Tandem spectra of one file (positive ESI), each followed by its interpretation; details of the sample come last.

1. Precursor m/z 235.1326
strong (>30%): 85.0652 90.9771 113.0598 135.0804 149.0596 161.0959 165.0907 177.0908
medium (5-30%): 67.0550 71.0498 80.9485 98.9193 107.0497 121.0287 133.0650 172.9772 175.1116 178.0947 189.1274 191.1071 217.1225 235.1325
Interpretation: Ion C14H19O3+, likely [M+H]+ of C14H18O3; structure open. Estimated probability 0.96. It comes off at 269 s.
Chance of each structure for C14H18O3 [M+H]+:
- 1-(4-ethoxyphenyl)hexane-1,5-dione, CCOc1ccc(C(=O)CCCC(C)=O)cc1 0.36
- other 0.64

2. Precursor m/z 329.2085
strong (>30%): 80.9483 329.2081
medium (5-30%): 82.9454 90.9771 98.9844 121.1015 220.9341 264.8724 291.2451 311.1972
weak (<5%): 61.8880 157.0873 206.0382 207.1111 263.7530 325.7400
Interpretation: Unassigned. It comes off at 271 s.

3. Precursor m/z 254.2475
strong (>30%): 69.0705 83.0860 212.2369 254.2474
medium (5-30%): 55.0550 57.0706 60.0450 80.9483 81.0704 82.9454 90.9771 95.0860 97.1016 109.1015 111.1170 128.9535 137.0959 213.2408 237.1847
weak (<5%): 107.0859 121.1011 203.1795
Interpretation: The ion is C16H32NO+. Estimated probability 1.00. It comes off at 278 s.
Chance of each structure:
- N-[(Z)-tetradec-9-enyl]acetamide, CCCCC=CCCCCCCCCNC(C)=O as [M+H]+ 0.12
- N-(3-hydroxytetradecan-2-yl)acetamide, CCCCCCCCCCCC(O)C(C)NC(C)=O as [M+H-H2O]+ 0.07
- other 0.81

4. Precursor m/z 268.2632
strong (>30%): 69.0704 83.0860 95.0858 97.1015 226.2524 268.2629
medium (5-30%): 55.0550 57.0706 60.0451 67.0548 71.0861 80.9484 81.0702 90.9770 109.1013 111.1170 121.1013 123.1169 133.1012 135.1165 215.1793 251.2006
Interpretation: The ion is C17H34NO+. Estimated probability 0.99. It comes off at 292 s.

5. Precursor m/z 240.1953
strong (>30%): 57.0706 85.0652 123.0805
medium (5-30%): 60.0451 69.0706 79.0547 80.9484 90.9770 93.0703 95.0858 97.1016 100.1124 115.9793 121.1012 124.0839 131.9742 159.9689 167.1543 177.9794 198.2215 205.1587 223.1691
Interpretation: The ion is C14H26NO2+. Estimated probability 0.98. It comes off at 296 s.

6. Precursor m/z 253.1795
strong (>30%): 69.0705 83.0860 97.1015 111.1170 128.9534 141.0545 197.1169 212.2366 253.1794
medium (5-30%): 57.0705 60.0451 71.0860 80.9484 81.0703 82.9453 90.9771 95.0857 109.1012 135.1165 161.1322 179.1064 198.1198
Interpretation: Ion C15H25O3+, likely [M+H]+ of C15H24O3; structure open. Estimated probability 0.94. It comes off at 299 s.

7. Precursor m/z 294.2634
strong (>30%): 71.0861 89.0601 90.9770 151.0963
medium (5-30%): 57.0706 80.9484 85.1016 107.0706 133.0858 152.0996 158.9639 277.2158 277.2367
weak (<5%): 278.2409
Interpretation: Ion C15H36NO4+, likely [M+NH4]+ of C15H32O4; structure open. Likely class: Organooxygen compounds. Estimated probability 0.99. It comes off at 301 s.
Chance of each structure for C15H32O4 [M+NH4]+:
- 2-[2-(2-nonoxyethoxy)ethoxy]ethanol, CCCCCCCCCOCCOCCOCCO 0.49
- 2-[2-[2-(7-methyloctoxy)ethoxy]ethoxy]ethanol, CC(C)CCCCCCOCCOCCOCCO 0.04
- 2-[2-[2-(6-methyloctoxy)ethoxy]ethoxy]ethanol, CCC(C)CCCCCOCCOCCOCCO 0.04
- other 0.43

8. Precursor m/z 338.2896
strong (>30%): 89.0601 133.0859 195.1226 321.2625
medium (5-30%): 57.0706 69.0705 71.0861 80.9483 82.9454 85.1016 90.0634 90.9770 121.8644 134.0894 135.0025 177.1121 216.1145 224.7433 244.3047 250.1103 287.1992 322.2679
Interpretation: Ion C17H40NO5+, likely [M+NH4]+ of C17H36O5; structure open. Estimated probability 0.98. It comes off at 302 s.
Chance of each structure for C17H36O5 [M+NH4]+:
- 2-[2-[2-(2-nonoxyethoxy)ethoxy]ethoxy]ethanol, CCCCCCCCCOCCOCCOCCOCCO 0.29
- 2-[2-[2-[2-(7-methyloctoxy)ethoxy]ethoxy]ethoxy]ethanol, CC(C)CCCCCCOCCOCCOCCOCCO 0.18
- 2-[2-[2-[2-(6-methyloctoxy)ethoxy]ethoxy]ethoxy]ethanol, CCC(C)CCCCCOCCOCCOCCOCCO 0.09
- other 0.44

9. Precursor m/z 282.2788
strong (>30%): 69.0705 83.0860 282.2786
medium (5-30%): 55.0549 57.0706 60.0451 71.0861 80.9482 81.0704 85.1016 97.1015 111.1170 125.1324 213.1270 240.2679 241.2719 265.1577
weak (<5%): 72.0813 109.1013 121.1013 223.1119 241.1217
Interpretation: The ion is C18H36NO+. Estimated probability 1.00. It comes off at 305 s.
Chance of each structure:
- N-[(E)-hexadec-2-enyl]acetamide, CCCCCCCCCCCCCC=CCNC(C)=O as [M+H]+ 0.44
- N-[(2S,3R)-3-hydroxyhexadecan-2-yl]acetamide, CCCCCCCCCCCCCC(O)C(C)NC(C)=O as [M+H-H2O]+ 0.08
- other 0.48

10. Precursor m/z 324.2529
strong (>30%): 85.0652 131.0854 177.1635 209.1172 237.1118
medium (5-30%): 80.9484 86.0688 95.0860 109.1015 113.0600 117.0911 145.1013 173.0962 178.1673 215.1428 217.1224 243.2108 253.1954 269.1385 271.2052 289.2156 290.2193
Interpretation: The ion is C19H34NO3+. Estimated probability 0.90. It comes off at 310 s.

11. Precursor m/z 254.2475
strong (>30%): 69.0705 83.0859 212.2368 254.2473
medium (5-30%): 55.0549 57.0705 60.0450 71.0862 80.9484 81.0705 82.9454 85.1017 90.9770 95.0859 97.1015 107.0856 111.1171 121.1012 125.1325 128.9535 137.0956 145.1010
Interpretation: The ion is C16H32NO+. Estimated probability 1.00. It comes off at 314 s.
Chance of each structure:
- N-[(Z)-tetradec-9-enyl]acetamide, CCCCC=CCCCCCCCCNC(C)=O as [M+H]+ 0.12
- N-(3-hydroxytetradecan-2-yl)acetamide, CCCCCCCCCCCC(O)C(C)NC(C)=O as [M+H-H2O]+ 0.07
- other 0.81

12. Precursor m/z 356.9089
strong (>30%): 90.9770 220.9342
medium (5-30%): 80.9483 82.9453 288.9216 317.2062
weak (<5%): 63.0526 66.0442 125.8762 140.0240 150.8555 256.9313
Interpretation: Unassigned. It comes off at 318 s.

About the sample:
Organism: Homo sapiens
Instrument: Q Exactive
Material: blood plasma
Title: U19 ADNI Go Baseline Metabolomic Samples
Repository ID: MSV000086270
